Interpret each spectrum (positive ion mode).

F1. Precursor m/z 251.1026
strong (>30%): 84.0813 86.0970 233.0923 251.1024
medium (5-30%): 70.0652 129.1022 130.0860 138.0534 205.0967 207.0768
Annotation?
Composition C12H15N2O4+; not identified further. Confidence 0.99. Elutes at 292 s. Energy setting: 30.
Peak formulas, by exact mass: 70.0652 C4H8N+ (C8H7NO4 lost); 84.0813 C5H10N+ (C7H5NO4 lost); 130.0860 C6H12NO2+ (C6H3NO2 lost); 205.0967 C11H13N2O2+ (CH2O2 lost); 207.0768 C10H11N2O3+ (C2H4O lost); 233.0923 C12H13N2O3+ (H2O lost); 251.1024 precursor

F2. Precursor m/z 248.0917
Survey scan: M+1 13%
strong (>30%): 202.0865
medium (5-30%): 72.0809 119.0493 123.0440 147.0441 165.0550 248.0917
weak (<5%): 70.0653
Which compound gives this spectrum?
Level 3: related to the [M+H]+ ion of a known compound, O=C(O)C(Cc1ccc(O)cc1)Nc1ccc(O)cc1, with -C2H2 (-26.0157 Da). Likely C13H13NO4, observed as [M+H]+. Treat the relationship as a lead only. Elutes at 292 s. Energy setting: 30.
Peak formulas, by exact mass: 119.0493 C8H7O+ (C5H7NO3 lost); 123.0440 C7H7O2+ (C6H7NO2 lost); 147.0441 C9H7O2+ (C4H7NO2 lost); 165.0550 C9H9O3+ (C4H5NO lost); 202.0865 C12H12NO2+ (CH2O2 lost); 248.0917 precursor

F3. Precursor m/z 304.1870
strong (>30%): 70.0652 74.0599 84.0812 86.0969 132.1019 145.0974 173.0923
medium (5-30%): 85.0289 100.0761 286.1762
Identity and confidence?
Ion C13H26N3O5+, likely [M+H]+ of C13H25N3O5; structure open. Confidence 0.94. Elutes at 293 s. Energy setting: 30.
Peak formulas, by exact mass: 70.0652 C4H8N+; 74.0599 C3H8NO+; 84.0812 C5H10N+; 85.0289 C4H5O2+; 86.0969 C5H12N+; 100.0761 C5H10NO+; 132.1019 C6H14NO2+ (C7H12N2O3 lost); 145.0974 C6H13N2O2+ (C7H13NO3 lost); 173.0923 C7H13N2O3+ (C6H13NO2 lost); 286.1762 C13H24N3O4+ (H2O lost)
Ranked candidates for C13H25N3O5 [M+H]+: Thr-Ala-Ile, CCC(C)C(NC(=O)C(C)NC(=O)C(N)C(C)O)C(=O)O 26%; Thr-Ala-Leu, CC(C)CC(NC(=O)C(C)NC(=O)C(N)C(C)O)C(=O)O 9%; none of these 65%

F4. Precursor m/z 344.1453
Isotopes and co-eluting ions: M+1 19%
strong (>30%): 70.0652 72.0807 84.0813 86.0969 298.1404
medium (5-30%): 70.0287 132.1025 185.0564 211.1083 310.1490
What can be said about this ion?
Composition C14H22N3O7+; not identified further. This ion alone may not settle the call. Confidence 0.97. Elutes at 293 s. Energy setting: 30.
Peak formulas, by exact mass: 70.0287 C3H4NO+; 70.0652 C4H8N+; 72.0807 C4H10N+; 84.0813 C5H10N+; 86.0969 C5H12N+; 132.1025 C6H14NO2+; 185.0564 C7H9N2O4+ (C7H13NO3 lost); 211.1083 C10H15N2O3+ (C4H7NO4 lost); 298.1404 C13H20N3O5+ (CH2O2 lost)

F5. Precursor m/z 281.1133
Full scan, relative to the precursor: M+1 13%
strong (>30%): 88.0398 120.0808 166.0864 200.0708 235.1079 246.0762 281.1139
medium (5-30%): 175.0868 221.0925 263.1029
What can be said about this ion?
Putatively Asp-Phe (C13H16N2O5, [M+H]+): NC(CC(=O)O)C(=O)NC(Cc1ccccc1)C(=O)O Stereochemistry is not determined. Elutes at 294 s. Energy setting: 30.
Peak formulas, by exact mass: 88.0398 C3H6NO2+ (C10H11NO3 lost); 120.0808 C8H10N+ phenylalanine immonium; 166.0864 C9H12NO2+ (*NC(Cc1ccccc1)C(=O)O); 175.0868 C10H11N2O+ (C3H6O4 lost); 200.0708 C12H10NO2+ (CH7NO3 lost); 221.0925 C11H13N2O3+ (*C(N)C(=O)NC(Cc1ccccc1)C(=O)O); 235.1079 C12H15N2O3+ (CH2O2 lost); 246.0762 C13H12NO4+ (H2O + NH3 lost); 263.1029 C13H15N2O4+ (H2O lost); 281.1139 precursor

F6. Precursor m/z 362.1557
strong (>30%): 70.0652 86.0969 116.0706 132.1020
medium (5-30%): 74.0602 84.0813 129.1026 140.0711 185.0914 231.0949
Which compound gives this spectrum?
Ion C14H24N3O8+, likely [M+H]+ of C14H23N3O8; structure open. Confidence 0.96. Elutes at 295 s. Energy setting: 30.
Peak formulas, by exact mass: 70.0652 C4H8N+; 74.0602 C3H8NO+; 84.0813 C5H10N+; 86.0969 C5H12N+; 116.0706 C5H10NO2+; 129.1026 C6H13N2O+; 132.1020 C6H14NO2+; 140.0711 C7H10NO2+; 185.0914 C8H13N2O3+ (C6H11NO5 lost)
Ranked candidates for C14H23N3O8 [M+H]+: Asp-Asp-Leu, CC(C)CC(NC(=O)C(CC(=O)O)NC(=O)C(N)CC(=O)O)C(=O)O 8%; Asp-Asp-Ile, CCC(C)C(NC(=O)C(CC(=O)O)NC(=O)C(N)CC(=O)O)C(=O)O 7%; none of these 85%

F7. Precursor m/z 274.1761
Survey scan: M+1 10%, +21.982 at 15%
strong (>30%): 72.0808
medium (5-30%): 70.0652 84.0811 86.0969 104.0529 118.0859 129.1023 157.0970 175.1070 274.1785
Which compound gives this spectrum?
Ion C12H24N3O4+, likely [M+H]+ of C12H23N3O4; structure open. Confidence 0.96. Elutes at 296 s. Energy setting: 30.
Peak formulas, by exact mass: 70.0652 C4H8N+; 72.0808 C4H10N+; 84.0811 C5H10N+ (C7H14N2O4 lost); 86.0969 C5H12N+ (C7H12N2O4 lost); 118.0859 C5H12NO2+ (C7H12N2O2 lost); 129.1023 C6H13N2O+ (C6H11NO3 lost); 157.0970 C7H13N2O2+ (C5H11NO2 lost); 175.1070 C7H15N2O3+ (C5H9NO lost); 274.1785 precursor
Ranked candidates for C12H23N3O4 [M+H]+: Val-Gly-Val, CC(C)C(N)C(=O)NCC(=O)NC(C(=O)O)C(C)C 39%; Gly-Val-Val, CC(C)C(NC(=O)C(NC(=O)CN)C(C)C)C(=O)O 4%; none of these 57%

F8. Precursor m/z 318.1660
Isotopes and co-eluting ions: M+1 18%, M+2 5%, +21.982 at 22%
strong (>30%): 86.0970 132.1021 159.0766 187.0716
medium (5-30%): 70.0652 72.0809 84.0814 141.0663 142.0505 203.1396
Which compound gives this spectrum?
Ion C13H24N3O6+, likely [M+H]+ of C13H23N3O6; structure open. Confidence 0.94. Elutes at 299 s. Energy setting: 30.
Peak formulas, by exact mass: 70.0652 C4H8N+; 72.0809 C4H10N+; 84.0814 C5H10N+; 86.0970 C5H12N+; 132.1021 C6H14NO2+ (C7H10N2O4 lost); 141.0663 C6H9N2O2+ (C7H15NO4 lost); 142.0505 C6H8NO3+ (C7H16N2O3 lost); 159.0766 C6H11N2O3+ (C7H13NO3 lost); 187.0716 C7H11N2O4+ (C6H13NO2 lost); 203.1396 C9H19N2O3+ (C4H5NO3 lost)
Ranked candidates for C13H23N3O6 [M+H]+: Glu-Gly-Ile, CCC(C)C(NC(=O)CNC(=O)C(N)CCC(=O)O)C(=O)O 9%; Glu-Gly-Leu, CC(C)CC(NC(=O)CNC(=O)C(N)CCC(=O)O)C(=O)O 4%; Gly-Glu-Ile, CCC(C)C(NC(=O)C(CCC(=O)O)NC(=O)CN)C(=O)O 4%; Gly-Glu-Leu, CC(C)CC(NC(=O)C(CCC(=O)O)NC(=O)CN)C(=O)O 3%; none of these 80%

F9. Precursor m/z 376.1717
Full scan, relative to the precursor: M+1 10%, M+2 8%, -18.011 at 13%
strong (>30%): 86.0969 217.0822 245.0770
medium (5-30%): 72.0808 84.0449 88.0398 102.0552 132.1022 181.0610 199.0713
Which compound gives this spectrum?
Ion C15H26N3O8+, likely [M+H]+ of C15H25N3O8; structure open. Class: Polypeptides. Confidence 0.98. Elutes at 299 s. Energy setting: 30.
Peak formulas, by exact mass: 72.0808 C4H10N+; 84.0449 C4H6NO+; 86.0969 C5H12N+; 88.0398 C3H6NO2+; 102.0552 C4H8NO2+; 132.1022 C6H14NO2+; 181.0610 C8H9N2O3+ (C7H17NO5 lost); 199.0713 C8H11N2O4+ (C7H15NO4 lost); 217.0822 C8H13N2O5+ (C7H13NO3 lost); 245.0770 C9H13N2O6+ (C6H13NO2 lost)
Ranked candidates for C15H25N3O8 [M+H]+: Asp-Glu-Leu, CC(C)CC(NC(=O)C(CCC(=O)O)NC(=O)C(N)CC(=O)O)C(=O)O 10%; Asp-Glu-Ile, CCC(C)C(NC(=O)C(CCC(=O)O)NC(=O)C(N)CC(=O)O)C(=O)O 7%; Glu-Asp-Ile, CCC(C)C(NC(=O)C(CC(=O)O)NC(=O)C(N)CCC(=O)O)C(=O)O 4%; none of these 79%

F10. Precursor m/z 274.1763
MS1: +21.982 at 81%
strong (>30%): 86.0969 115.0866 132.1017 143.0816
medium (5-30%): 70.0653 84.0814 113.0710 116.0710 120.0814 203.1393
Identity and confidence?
Ion C12H24N3O4+, likely [M+H]+ of C12H23N3O4; structure open. Confidence 0.98. Elutes at 301 s. Energy setting: 30.
Peak formulas, by exact mass: 70.0653 C4H8N+; 84.0814 C5H10N+ (C7H14N2O4 lost); 86.0969 C5H12N+ (C7H12N2O4 lost); 113.0710 C5H9N2O+ (C7H15NO3 lost); 115.0866 C5H11N2O+ (C7H13NO3 lost); 116.0710 C5H10NO2+ (C7H14N2O2 lost); 120.0814 C8H10N+ (C4H14N2O4 lost); 132.1017 C6H14NO2+ (C6H10N2O2 lost); 143.0816 C6H11N2O2+ (C6H13NO2 lost); 203.1393 C9H19N2O3+ (C3H5NO lost)
Ranked candidates for C12H23N3O4 [M+H]+: Ala-Ala-Leu, CC(C)CC(NC(=O)C(C)NC(=O)C(C)N)C(=O)O 19%; Ala-Ala-Ile, CCC(C)C(NC(=O)C(C)NC(=O)C(C)N)C(=O)O 14%; none of these 67%

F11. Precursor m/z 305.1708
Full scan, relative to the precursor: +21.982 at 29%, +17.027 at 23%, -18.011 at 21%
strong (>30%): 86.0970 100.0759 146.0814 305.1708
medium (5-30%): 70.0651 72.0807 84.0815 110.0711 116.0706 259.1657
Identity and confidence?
Ion C13H25N2O6+, likely [M+H]+ of C13H24N2O6; structure open. Class: Carboxylic acids and derivatives. Confidence 0.93. Elutes at 301 s. Energy setting: 30.
Peak formulas, by exact mass: 70.0651 C4H8N+; 72.0807 C4H10N+; 84.0815 C5H10N+; 86.0970 C5H12N+; 100.0759 C5H10NO+; 116.0706 C5H10NO2+ (C8H15NO4 lost); 146.0814 C6H12NO3+ (C7H13NO3 lost); 259.1657 C12H23N2O4+ (CH2O2 lost); 305.1708 precursor
Ranked candidates for C13H24N2O6 [M+H]+: CCC(C)C(NC(=O)C(NC(C)C(=O)O)C(C)O)C(=O)O (in silico) 5%; CCC(C)C(NC(=O)C(C)NC(C(=O)O)C(C)O)C(=O)O (in silico) 5%; none of these 90%

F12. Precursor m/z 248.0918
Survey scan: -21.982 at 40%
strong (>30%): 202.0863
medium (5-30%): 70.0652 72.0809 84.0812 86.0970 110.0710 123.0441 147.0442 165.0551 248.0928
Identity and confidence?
Ion C13H14NO4+, likely [M+H]+ of C13H13NO4; structure open. Confidence 0.83. Elutes at 303 s. Energy setting: 30.
Peak formulas, by exact mass: 70.0652 C4H8N+ (C9H6O4 lost); 84.0812 C5H10N+ (C8H4O4 lost); 123.0441 C7H7O2+ (C6H7NO2 lost); 147.0442 C9H7O2+ (C4H7NO2 lost); 165.0551 C9H9O3+ (C4H5NO lost); 202.0863 C12H12NO2+ (CH2O2 lost); 248.0928 precursor
Ranked candidates for C13H13NO4 [M+H]+: 2-(but-2-ynoylamino)-3-(4-hydroxyphenyl)propanoic acid, CC#CC(=O)NC(Cc1ccc(O)cc1)C(=O)O 40%; none of these 60%

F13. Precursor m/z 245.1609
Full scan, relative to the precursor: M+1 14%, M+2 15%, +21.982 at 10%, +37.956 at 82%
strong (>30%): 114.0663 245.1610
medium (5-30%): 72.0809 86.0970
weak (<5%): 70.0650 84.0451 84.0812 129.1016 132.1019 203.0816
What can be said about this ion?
Ion C10H21N4O3+, likely [M+H]+ of C10H20N4O3; structure open. Confidence 0.96. Elutes at 304 s. Energy setting: 30.
Peak formulas, by exact mass: 70.0650 C4H8N+ (C6H13N3O3 lost); 72.0809 C4H10N+ (C6H11N3O3 lost); 84.0812 C5H10N+ (C5H11N3O3 lost); 86.0970 C5H12N+ (C5H9N3O3 lost); 114.0663 C4H8N3O+ (C6H13NO2 lost); 132.1019 C6H14NO2+ (C4H7N3O lost); 245.1610 precursor
Ranked candidates for C10H20N4O3 [M+H]+: CCC(C)C(NC(=O)CN(C)C(=N)N)C(=O)O 11%; CC(C)CC(NC(=O)CN(C)C(=N)N)C(=O)O 10%; none of these 79%

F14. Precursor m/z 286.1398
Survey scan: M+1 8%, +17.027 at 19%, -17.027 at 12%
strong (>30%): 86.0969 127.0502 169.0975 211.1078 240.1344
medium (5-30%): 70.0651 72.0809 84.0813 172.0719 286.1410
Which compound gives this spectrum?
Tentative composition C12H20N3O5+. Confidence 0.78. Elutes at 304 s. Energy setting: 30.
Peak formulas, by exact mass: 70.0651 C4H8N+; 72.0809 C4H10N+; 84.0813 C5H10N+; 86.0969 C5H12N+; 127.0502 C5H7N2O2+ (C7H13NO3 lost); 169.0975 C8H13N2O2+ (C4H7NO3 lost); 172.0719 C6H10N3O3+ (C6H10O2 lost); 211.1078 C10H15N2O3+ (C2H5NO2 lost); 240.1344 C11H18N3O3+ (CH2O2 lost); 286.1410 precursor

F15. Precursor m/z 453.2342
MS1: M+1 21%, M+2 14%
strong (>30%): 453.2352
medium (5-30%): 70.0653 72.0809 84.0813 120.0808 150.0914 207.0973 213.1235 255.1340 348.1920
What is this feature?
Ion C21H33N4O7+, likely [M+H]+ of C21H32N4O7; structure open. Class: Polypeptides. Confidence 0.96. Elutes at 304 s. Energy setting: 30.
Peak formulas, by exact mass: 70.0653 C4H8N+; 72.0809 C4H10N+; 84.0813 C5H10N+; 120.0808 C8H10N+; 150.0914 C9H12NO+; 207.0973 C7H15N2O5+; 213.1235 C10H17N2O3+; 255.1340 C12H19N2O4+ (C9H14N2O3 lost); 348.1920 C18H26N3O4+ (C3H7NO3 lost); 453.2352 precursor

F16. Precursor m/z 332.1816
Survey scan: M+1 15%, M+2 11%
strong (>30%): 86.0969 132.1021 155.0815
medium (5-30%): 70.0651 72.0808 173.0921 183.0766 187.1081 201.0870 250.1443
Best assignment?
Ion C14H26N3O6+, likely [M+H]+ of C14H25N3O6; structure open. Confidence 0.97. Elutes at 304 s. Energy setting: 30.
Peak formulas, by exact mass: 70.0651 C4H8N+; 72.0808 C4H10N+; 86.0969 C5H12N+; 132.1021 C6H14NO2+; 155.0815 C7H11N2O2+ (C7H15NO4 lost); 173.0921 C7H13N2O3+ (C7H13NO3 lost); 183.0766 C8H11N2O3+ (C6H15NO3 lost); 187.1081 C8H15N2O3+ (C6H11NO3 lost); 201.0870 C8H13N2O4+ (C6H13NO2 lost)

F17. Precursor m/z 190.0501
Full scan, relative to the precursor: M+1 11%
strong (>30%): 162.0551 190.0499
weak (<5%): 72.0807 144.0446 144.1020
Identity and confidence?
Ion C10H8NO3+, likely [M+H]+ of C10H7NO3; structure open. Confidence 0.97. Elutes at 305 s. Energy setting: 30.
Peak formulas, by exact mass: 162.0551 C9H8NO2+ (CO lost); 190.0499 precursor
Ranked candidates for C10H7NO3 [M+H]+: Kynurenic acid, O=C(O)c1cc(=O)c2ccccc2[nH]1 30%; 8-hydroxy-2-quinolinecarboxylic acid, O=C(O)c1ccc2cccc(O)c2n1 5%; none of these 65%

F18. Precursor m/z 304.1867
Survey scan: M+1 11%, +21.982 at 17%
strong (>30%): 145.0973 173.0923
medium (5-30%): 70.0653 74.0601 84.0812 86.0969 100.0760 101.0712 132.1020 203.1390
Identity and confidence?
Ion C13H26N3O5+, likely [M+H]+ of C13H25N3O5; structure open. Class: Polypeptides. Confidence 0.98. Elutes at 306 s. Energy setting: 30.
Peak formulas, by exact mass: 70.0653 C4H8N+; 74.0601 C3H8NO+; 84.0812 C5H10N+; 86.0969 C5H12N+; 100.0760 C5H10NO+; 101.0712 C4H9N2O+; 132.1020 C6H14NO2+ (C7H12N2O3 lost); 145.0973 C6H13N2O2+ (C7H13NO3 lost); 173.0923 C7H13N2O3+ (C6H13NO2 lost); 203.1390 C9H19N2O3+ (C4H7NO2 lost)
Ranked candidates for C13H25N3O5 [M+H]+: Ala-Thr-Leu, CC(C)CC(NC(=O)C(NC(=O)C(C)N)C(C)O)C(=O)O 11%; Thr-Ala-Leu, CC(C)CC(NC(=O)C(C)NC(=O)C(N)C(C)O)C(=O)O 6%; Ala-Thr-Ile, CCC(C)C(NC(=O)C(NC(=O)C(C)N)C(C)O)C(=O)O 4%; none of these 79%

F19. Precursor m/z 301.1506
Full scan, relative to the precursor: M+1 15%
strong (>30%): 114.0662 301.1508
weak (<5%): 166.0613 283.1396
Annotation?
Ion C12H21N4O5+, likely [M+H]+ of C12H20N4O5; structure open. Confidence 0.84. Elutes at 307 s. Energy setting: 30.
Peak formulas, by exact mass: 114.0662 C4H8N3O+ (C8H13NO4 lost); 166.0613 C7H8N3O2+ (C5H13NO3 lost); 301.1508 precursor

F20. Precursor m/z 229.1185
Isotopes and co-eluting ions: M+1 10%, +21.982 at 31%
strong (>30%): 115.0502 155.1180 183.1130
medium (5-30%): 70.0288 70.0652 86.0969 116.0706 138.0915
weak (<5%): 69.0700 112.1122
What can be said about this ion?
Ion C10H17N2O4+, likely [M+H]+ of C10H16N2O4; structure open. Class: Carboxylic acids and derivatives. Confidence 0.81. Elutes at 308 s. Energy setting: 30.
Peak formulas, by exact mass: 69.0700 C5H9+ (C5H8N2O4 lost); 70.0288 C3H4NO+ (C7H13NO3 lost); 70.0652 C4H8N+ (C6H9NO4 lost); 86.0969 C5H12N+ (C5H5NO4 lost); 112.1122 C7H14N+ (C3H3NO4 lost); 115.0502 C4H7N2O2+ (C6H10O2 lost); 116.0706 C5H10NO2+ (C5H7NO2 lost); 138.0915 C8H12NO+ (C2H5NO3 lost); 155.1180 C8H15N2O+ (C2H2O3 lost); 183.1130 C9H15N2O2+ (CH2O2 lost)

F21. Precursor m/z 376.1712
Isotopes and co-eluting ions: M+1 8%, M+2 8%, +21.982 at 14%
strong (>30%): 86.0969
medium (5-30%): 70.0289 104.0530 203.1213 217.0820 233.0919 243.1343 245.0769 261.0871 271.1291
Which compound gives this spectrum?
Ion C15H26N3O8+, likely [M+H]+ of C15H25N3O8; structure open. Confidence 1.00. Elutes at 309 s. Energy setting: 30.
Peak formulas, by exact mass: 70.0289 C3H4NO+; 86.0969 C5H12N+; 217.0820 C8H13N2O5+ (C7H13NO3 lost); 233.0919 C12H13N2O3+ (C3H13NO5 lost); 243.1343 C11H19N2O4+ (C4H7NO4 lost); 245.0769 C9H13N2O6+ (C6H13NO2 lost); 261.0871 C13H13N2O4+ (C2H13NO4 lost); 271.1291 C12H19N2O5+ (C3H7NO3 lost)

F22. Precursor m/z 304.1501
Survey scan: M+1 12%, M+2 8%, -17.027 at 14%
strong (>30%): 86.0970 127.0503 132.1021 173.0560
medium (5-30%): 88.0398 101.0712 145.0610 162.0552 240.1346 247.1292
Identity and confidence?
Ion C12H22N3O6+, likely [M+H]+ of C12H21N3O6; structure open. Confidence 0.97. Elutes at 312 s. Energy setting: 30.
Peak formulas, by exact mass: 86.0970 C5H12N+; 88.0398 C3H6NO2+; 101.0712 C4H9N2O+; 127.0503 C5H7N2O2+ (C7H15NO4 lost); 132.1021 C6H14NO2+ (C6H8N2O4 lost); 145.0610 C5H9N2O3+ (C7H13NO3 lost); 162.0552 C9H8NO2+ (C3H14N2O4 lost); 173.0560 C6H9N2O4+ (C6H13NO2 lost); 240.1346 C11H18N3O3+ (CH2O2 + H2O lost); 247.1292 C10H19N2O5+ (C2H3NO lost)
Ranked candidates for C12H21N3O6 [M+H]+: Gly-Asp-Leu, CC(C)CC(NC(=O)C(CC(=O)O)NC(=O)CN)C(=O)O 11%; Gly-Asp-Ile, CCC(C)C(NC(=O)C(CC(=O)O)NC(=O)CN)C(=O)O 11%; none of these 78%

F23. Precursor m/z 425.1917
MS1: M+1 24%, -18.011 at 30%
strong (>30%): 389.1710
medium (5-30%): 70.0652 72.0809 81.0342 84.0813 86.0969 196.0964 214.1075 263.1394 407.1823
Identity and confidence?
Ion C20H29N2O8+, likely [M+H]+ of C20H28N2O8; structure open. Confidence 0.98. Elutes at 312 s. Energy setting: 30.
Peak formulas, by exact mass: 70.0652 C4H8N+; 72.0809 C4H10N+; 81.0342 C5H5O+; 84.0813 C5H10N+; 86.0969 C5H12N+; 196.0964 C10H14NO3+; 214.1075 C10H16NO4+; 263.1394 C14H19N2O3+ (C6H10O5 lost); 389.1710 C20H25N2O6+ (2 H2O lost); 407.1823 C20H27N2O7+ (H2O lost)
Ranked candidates for C20H28N2O8 [M+H]+: O=C(O)C(Cc1ccccc1)NC(=O)C1CCCN1CC(=O)C(O)C(O)C(O)CO (in silico) 10%; O=C(O)C(Cc1ccccc1)NC(=O)C1CCCN1CC1(O)OC(CO)C(O)C1O (in silico) 9%; none of these 81%

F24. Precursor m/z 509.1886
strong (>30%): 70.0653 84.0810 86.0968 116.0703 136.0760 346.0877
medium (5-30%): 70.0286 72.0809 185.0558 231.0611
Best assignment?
Ion C22H29N4O10+, likely [M+H]+ of C22H28N4O10; structure open. Confidence 0.93. Elutes at 316 s. Energy setting: 30.
Peak formulas, by exact mass: 70.0286 C3H4NO+; 70.0653 C4H8N+; 72.0809 C4H10N+; 84.0810 C5H10N+; 86.0968 C5H12N+; 116.0703 C5H10NO2+; 136.0760 C8H10NO+; 185.0558 C7H9N2O4+; 231.0611 C8H11N2O6+; 346.0877 C12H16N3O9+ (C10H13NO lost)
Ranked candidates for C22H28N4O10 [M+H]+: NC(CC(=O)O)C(=O)NC(CC(=O)O)C(=O)NC(Cc1ccc(O)cc1)C(=O)N1CCCC1C(=O)O (in silico) 22%; none of these 78%

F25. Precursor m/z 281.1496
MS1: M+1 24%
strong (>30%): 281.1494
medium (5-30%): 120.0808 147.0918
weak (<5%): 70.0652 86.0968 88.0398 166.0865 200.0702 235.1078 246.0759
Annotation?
Tentative composition C14H21N2O4+. Confidence 0.77. Elutes at 317 s. Energy setting: 30.
Peak formulas, by exact mass: 70.0652 C4H8N+; 86.0968 C5H12N+ (C9H9NO4 lost); 88.0398 C3H6NO2+ (C11H15NO2 lost); 120.0808 C8H10N+ (C6H11NO4 lost); 147.0918 C9H11N2+ (C5H10O4 lost); 166.0865 C9H12NO2+ (C5H9NO2 lost); 200.0702 C12H10NO2+ (C2H11NO2 lost); 235.1078 C12H15N2O3+ (C2H6O lost); 281.1494 precursor

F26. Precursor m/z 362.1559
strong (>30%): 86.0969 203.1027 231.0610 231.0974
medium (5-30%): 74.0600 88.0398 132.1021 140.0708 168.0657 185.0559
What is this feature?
Ion C14H24N3O8+, likely [M+H]+ of C14H23N3O8; structure open. Confidence 1.00. Elutes at 319 s. Energy setting: 30.
Peak formulas, by exact mass: 74.0600 C3H8NO+; 86.0969 C5H12N+; 88.0398 C3H6NO2+; 132.1021 C6H14NO2+; 140.0708 C7H10NO2+; 168.0657 C8H10NO3+ (C6H14N2O5 lost); 185.0559 C7H9N2O4+ (C7H15NO4 lost); 203.1027 C8H15N2O4+ (C6H9NO4 lost); 231.0610 C8H11N2O6+ (C6H13NO2 lost); 231.0974 C9H15N2O5+ (C5H9NO3 lost)
Ranked candidates for C14H23N3O8 [M+H]+: Asp-Asp-Ile, CCC(C)C(NC(=O)C(CC(=O)O)NC(=O)C(N)CC(=O)O)C(=O)O 5%; Asp-Asp-Leu, CC(C)CC(NC(=O)C(CC(=O)O)NC(=O)C(N)CC(=O)O)C(=O)O 5%; none of these 90%

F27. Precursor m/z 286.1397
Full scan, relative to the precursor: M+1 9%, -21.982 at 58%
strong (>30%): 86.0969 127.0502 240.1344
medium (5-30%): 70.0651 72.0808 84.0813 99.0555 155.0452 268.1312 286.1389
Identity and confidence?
Tentative composition C12H20N3O5+. Confidence 0.78. Elutes at 321 s. Energy setting: 30.
Peak formulas, by exact mass: 70.0651 C4H8N+; 72.0808 C4H10N+; 84.0813 C5H10N+; 86.0969 C5H12N+; 99.0555 C4H7N2O+ (C8H13NO4 lost); 127.0502 C5H7N2O2+ (C7H13NO3 lost); 155.0452 C6H7N2O3+ (C6H13NO2 lost); 240.1344 C11H18N3O3+ (CH2O2 lost); 286.1389 precursor

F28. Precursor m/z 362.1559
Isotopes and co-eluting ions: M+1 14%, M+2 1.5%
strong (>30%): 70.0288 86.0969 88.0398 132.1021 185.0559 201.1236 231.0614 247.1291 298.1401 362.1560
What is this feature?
Ion C14H24N3O8+, likely [M+H]+ of C14H23N3O8; structure open. Confidence 0.99. Elutes at 324 s. Energy setting: 30.
Peak formulas, by exact mass: 70.0288 C3H4NO+; 86.0969 C5H12N+; 88.0398 C3H6NO2+; 132.1021 C6H14NO2+; 185.0559 C7H9N2O4+ (C7H15NO4 lost); 201.1236 C9H17N2O3+ (C5H7NO5 lost); 231.0614 C8H11N2O6+ (C6H13NO2 lost); 247.1291 C10H19N2O5+ (C4H5NO3 lost); 298.1401 C13H20N3O5+ (CH2O2 + H2O lost); 362.1560 precursor
Ranked candidates for C14H23N3O8 [M+H]+: Asp-Asp-Ile, CCC(C)C(NC(=O)C(CC(=O)O)NC(=O)C(N)CC(=O)O)C(=O)O 12%; Asp-Asp-Leu, CC(C)CC(NC(=O)C(CC(=O)O)NC(=O)C(N)CC(=O)O)C(=O)O 11%; none of these 77%

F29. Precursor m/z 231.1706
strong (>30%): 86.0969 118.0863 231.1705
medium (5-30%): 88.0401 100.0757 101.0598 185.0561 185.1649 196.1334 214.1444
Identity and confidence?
Ion C11H23N2O3+, likely [M+H]+ of C11H22N2O3; structure open. Confidence 0.97. Elutes at 325 s. Energy setting: 30.
Peak formulas, by exact mass: 86.0969 C5H12N+ (C6H11NO3 lost); 88.0401 C3H6NO2+ (C8H17NO lost); 100.0757 C5H10NO+ (C6H13NO2 lost); 101.0598 C5H9O2+ (C6H14N2O lost); 118.0863 C5H12NO2+ (C6H11NO lost); 185.1649 C10H21N2O+ (CH2O2 lost); 196.1334 C11H18NO2+ (H2O + NH3 lost); 214.1444 C11H20NO3+ (NH3 lost); 231.1705 precursor

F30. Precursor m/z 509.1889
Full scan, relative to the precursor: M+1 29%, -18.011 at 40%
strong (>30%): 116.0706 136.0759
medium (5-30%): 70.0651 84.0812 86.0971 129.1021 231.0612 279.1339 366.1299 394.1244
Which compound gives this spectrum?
Ion C22H29N4O10+, likely [M+H]+ of C22H28N4O10; structure open. Confidence 0.98. Elutes at 325 s. Energy setting: 30.
Peak formulas, by exact mass: 70.0651 C4H8N+; 84.0812 C5H10N+; 86.0971 C5H12N+; 116.0706 C5H10NO2+; 129.1021 C6H13N2O+; 136.0759 C8H10NO+; 231.0612 C8H11N2O6+; 279.1339 C14H19N2O4+; 366.1299 C16H20N3O7+ (C6H9NO3 lost); 394.1244 C17H20N3O8+ (C5H9NO2 lost)
Ranked candidates for C22H28N4O10 [M+H]+: NC(CC(=O)O)C(=O)NC(CC(=O)O)C(=O)NC(Cc1ccc(O)cc1)C(=O)N1CCCC1C(=O)O (in silico) 22%; none of these 78%

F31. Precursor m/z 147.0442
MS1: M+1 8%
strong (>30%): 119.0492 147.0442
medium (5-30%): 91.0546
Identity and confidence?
Composition C9H7O2+; not identified further. Confidence 0.99. Elutes at 326 s. Energy setting: 30.
Peak formulas, by exact mass: 91.0546 C7H7+ (C2O2 lost); 119.0492 C8H7O+ (CO lost); 147.0442 precursor

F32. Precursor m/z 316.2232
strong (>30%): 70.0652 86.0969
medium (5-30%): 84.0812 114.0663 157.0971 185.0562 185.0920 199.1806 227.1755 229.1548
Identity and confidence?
Ion C15H30N3O4+, likely [M+H]+ of C15H29N3O4; structure open. Confidence 0.93. Elutes at 326 s. Energy setting: 30.
Peak formulas, by exact mass: 70.0652 C4H8N+; 84.0812 C5H10N+; 86.0969 C5H12N+; 114.0663 C4H8N3O+; 157.0971 C7H13N2O2+ (C8H17NO2 lost); 185.0920 C8H13N2O3+ (C7H17NO lost); 199.1806 C11H23N2O+ (C4H7NO3 lost); 227.1755 C12H23N2O2+ (C3H7NO2 lost); 229.1548 C11H21N2O3+ (C4H9NO lost)

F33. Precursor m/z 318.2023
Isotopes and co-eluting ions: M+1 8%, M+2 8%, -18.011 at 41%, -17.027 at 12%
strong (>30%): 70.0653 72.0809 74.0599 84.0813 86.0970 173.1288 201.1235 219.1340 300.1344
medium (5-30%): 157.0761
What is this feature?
Ion C14H28N3O5+, likely [M+H]+ of C14H27N3O5; structure open. Confidence 0.96. Elutes at 326 s. Energy setting: 30.
Peak formulas, by exact mass: 70.0653 C4H8N+; 72.0809 C4H10N+; 74.0599 C3H8NO+; 84.0813 C5H10N+; 86.0970 C5H12N+; 157.0761 C10H9N2+ (C4H19NO5 lost); 173.1288 C8H17N2O2+ (C6H11NO3 lost); 201.1235 C9H17N2O3+ (C5H11NO2 lost); 219.1340 C9H19N2O4+ (C5H9NO lost)
Ranked candidates for C14H27N3O5 [M+H]+: Val-Thr-Val, CC(C)C(N)C(=O)NC(C(=O)NC(C(=O)O)C(C)C)C(C)O 26%; none of these 74%

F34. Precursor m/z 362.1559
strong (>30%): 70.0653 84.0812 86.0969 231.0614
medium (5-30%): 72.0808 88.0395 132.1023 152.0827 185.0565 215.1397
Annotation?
Ion C14H24N3O8+, likely [M+H]+ of C14H23N3O8; structure open. Confidence 0.94. Elutes at 328 s. Energy setting: 30.
Peak formulas, by exact mass: 70.0653 C4H8N+; 72.0808 C4H10N+; 84.0812 C5H10N+; 86.0969 C5H12N+; 88.0395 C3H6NO2+; 132.1023 C6H14NO2+; 152.0827 C7H10N3O+; 185.0565 C7H9N2O4+ (C7H15NO4 lost); 215.1397 C10H19N2O3+ (C4H5NO5 lost); 231.0614 C8H11N2O6+ (C6H13NO2 lost)
Ranked candidates for C14H23N3O8 [M+H]+: Asp-Asp-Ile, CCC(C)C(NC(=O)C(CC(=O)O)NC(=O)C(N)CC(=O)O)C(=O)O 12%; Asp-Asp-Leu, CC(C)CC(NC(=O)C(CC(=O)O)NC(=O)C(N)CC(=O)O)C(=O)O 11%; none of these 77%

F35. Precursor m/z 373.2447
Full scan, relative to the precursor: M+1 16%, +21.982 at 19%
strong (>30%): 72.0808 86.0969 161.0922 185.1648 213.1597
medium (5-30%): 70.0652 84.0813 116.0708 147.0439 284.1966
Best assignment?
Ion C17H33N4O5+, likely [M+H]+ of C17H32N4O5; structure open. Confidence 0.95. Elutes at 329 s. Energy setting: 30.
Peak formulas, by exact mass: 70.0652 C4H8N+; 72.0808 C4H10N+; 84.0813 C5H10N+; 86.0969 C5H12N+; 116.0708 C5H10NO2+; 147.0439 C9H7O2+; 161.0922 C6H13N2O3+; 185.1648 C10H21N2O+ (C7H12N2O4 lost); 213.1597 C11H21N2O2+ (C6H12N2O3 lost); 284.1966 C14H26N3O3+ (C3H7NO2 lost)
Ranked candidates for C17H32N4O5 [M+H]+: CCC(C)C(NC(=O)C(N)C(C)C)C(=O)NC(C)C(=O)NC(C)C(=O)O (in silico) 15%; none of these 85%

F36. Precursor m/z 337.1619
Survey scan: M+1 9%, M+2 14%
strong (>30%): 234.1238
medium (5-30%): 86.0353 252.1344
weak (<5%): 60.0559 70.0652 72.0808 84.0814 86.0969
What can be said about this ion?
Tentative composition C14H21N6O4+. This ion alone may not settle the call. Confidence 0.74. Elutes at 330 s. Energy setting: 30.
Peak formulas, by exact mass: 234.1238 C12H16N3O2+ (C2H5N3O2 lost); 252.1344 C12H18N3O3+ (C2H3N3O lost)

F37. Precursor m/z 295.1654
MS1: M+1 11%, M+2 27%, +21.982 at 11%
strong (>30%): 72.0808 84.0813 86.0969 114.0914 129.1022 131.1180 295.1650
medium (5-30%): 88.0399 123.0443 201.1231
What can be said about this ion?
Tentative composition C15H23N2O4+. Confidence 0.63. Elutes at 331 s. Energy setting: 30.
Peak formulas, by exact mass: 72.0808 C4H10N+; 84.0813 C5H10N+; 86.0969 C5H12N+; 88.0399 C3H6NO2+; 114.0914 C6H12NO+ (C9H11NO3 lost); 123.0443 C7H7O2+ (C8H16N2O2 lost); 129.1022 C6H13N2O+ (C9H10O3 lost); 131.1180 C6H15N2O+ (C9H8O3 lost); 201.1231 C9H17N2O3+ (C6H6O lost); 295.1650 precursor

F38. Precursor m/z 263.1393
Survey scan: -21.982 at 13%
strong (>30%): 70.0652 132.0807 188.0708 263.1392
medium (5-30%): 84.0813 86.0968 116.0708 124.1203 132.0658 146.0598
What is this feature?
Composition C14H19N2O3+; not identified further. Confidence 1.00. Elutes at 331 s. Energy setting: 30.
Peak formulas, by exact mass: 70.0652 C4H8N+ (C10H11NO3 lost); 84.0813 C5H10N+ (C9H9NO3 lost); 86.0968 C5H12N+ (C9H7NO3 lost); 116.0708 C5H10NO2+ (C9H9NO lost); 132.0658 C5H10NO3+ (C9H9N lost); 132.0807 C9H10N+ (C5H9NO3 lost); 146.0598 C9H8NO+ (C5H11NO2 lost); 188.0708 C11H10NO2+ (C3H9NO lost); 263.1392 precursor

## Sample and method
Instrument: Thermo Q Exactive Orbitrap
Study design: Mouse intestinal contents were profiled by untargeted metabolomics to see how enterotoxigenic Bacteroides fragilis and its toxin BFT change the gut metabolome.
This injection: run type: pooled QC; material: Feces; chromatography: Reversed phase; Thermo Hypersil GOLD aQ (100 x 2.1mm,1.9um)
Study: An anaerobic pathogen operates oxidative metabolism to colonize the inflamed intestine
